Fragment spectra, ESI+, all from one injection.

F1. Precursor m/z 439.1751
61.0527 / 2
63.9674 / 3
67.0013 / 2
69.8865 / 3
311.0551 / 41 C17H11O6+
339.0851 / 5
347.0916 / 5
349.1121 / 3
365.1019 / 15 C21H17O6+ (loss of C4H10O)
367.1171 / 4 C21H19O6+ (loss of C4H8O)
409.3285 / 3
439.1754 / 100 precursor
Annotation: Composition C25H27O7+; not identified further. Retention time: 9.9 min.

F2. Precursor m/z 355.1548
69.0702 / 71 C5H9+
107.0492 / 35 C7H7O+
137.0592 / 4 C8H9O2+
177.0548 / 4 C10H9O3+
213.0905 / 8 C14H13O2+
219.1018 / 100 C13H15O3+
240.0784 / 36 C15H12O3+•
241.0866 / 13 C15H13O3+
261.1126 / 12 C15H17O4+ (loss of C6H6O)
269.0814 / 12 C16H13O4+ (loss of C5H10O)
275.1737 / 4
309.1486 / 29 C20H21O3+ (loss of CH2O2)
313.1314 / 4
333.1533 / 4
337.1436 / 17 C21H21O4+ (loss of H2O)
355.1540 / 14 precursor
Annotation: Composition C21H23O5+; not identified further. Class: Flavonoids. Retention time: 10.2 min.

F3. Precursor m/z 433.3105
95.0855 / 9 C7H11+
107.0857 / 10 C8H11+
119.0858 / 11 C9H11+
121.1014 / 9 C9H13+
157.1011 / 12 C12H13+
159.1172 / 14 C12H15+
161.1326 / 10 C12H17+
169.1013 / 18 C13H13+
171.1168 / 7 C13H15+
173.1331 / 7 C13H17+
175.1483 / 22 C13H19+
177.1639 / 22 C13H21+
189.1637 / 11 C14H21+
197.1324 / 50 C15H17+
199.1483 / 29 C15H19+
201.1641 / 8 C15H21+
209.1323 / 9 C16H17+
211.1479 / 62 C16H19+
213.1642 / 8 C16H21+
225.1630 / 7 C17H21+
387.3041 / 15 C29H39+ (loss of CH2O2)
433.3104 / 100 precursor
Annotation: Composition C30H41O2+; not identified further. Retention time: 9.7 min.

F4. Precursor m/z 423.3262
81.0702 / 21 C6H9+
95.0856 / 29 C7H11+
105.0700 / 21 C8H9+
107.0855 / 25 C8H11+
109.1012 / 17 C8H13+
119.0858 / 25 C9H11+
121.1011 / 23 C9H13+
133.1012 / 19 C10H13+
145.1015 / 22 C11H13+
147.1166 / 18 C11H15+
149.1327 / 29 C11H17+
163.1481 / 31 C12H19+
173.1322 / 19 C13H17+
175.1485 / 23 C13H19+
177.1637 / 64 C13H21+
187.1481 / 100 C14H19+
189.1638 / 31 C14H21+
201.1635 / 23 C15H21+
213.1642 / 18 C16H21+
249.1852 / 58 C16H25O2+
405.3166 / 21 C29H41O+ (loss of H2O)
423.3255 / 51 precursor
Annotation: Composition C29H43O2+; not identified further. Retention time: 9.7 min.

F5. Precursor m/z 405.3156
95.0858 / 13 C7H11+
105.0701 / 17 C8H9+
119.0856 / 10 C9H11+
121.1015 / 13 C9H13+
145.1014 / 18 C11H13+
149.1327 / 12 C11H17+
157.1013 / 11 C12H13+
159.1173 / 14 C12H15+
173.1327 / 12 C13H17+
175.1486 / 19 C13H19+
177.1638 / 15 C13H21+
185.1334 / 14 C14H17+
187.1483 / 47 C14H19+
199.1486 / 12 C15H19+
201.1638 / 16 C15H21+
211.1485 / 8 C16H19+
213.1636 / 17 C16H21+
229.1601 / 9
231.1745 / 15 C16H23O+
387.1458 / 9
387.3047 / 15 C29H39+ (loss of H2O)
405.3159 / 100 precursor
Annotation: Composition C29H41O+; not identified further. May be an in-source fragment of F4. Retention time: 9.7 min.

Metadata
MS platform: Q Exactive
Preparation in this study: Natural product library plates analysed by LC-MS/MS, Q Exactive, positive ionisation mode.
Material: natural product library plate
Method: Q Exactive, positive mode
Title: NIH NPAC ACONN Natural Products - Q-Exactive - Positive
Tags: Natural Products
MassIVE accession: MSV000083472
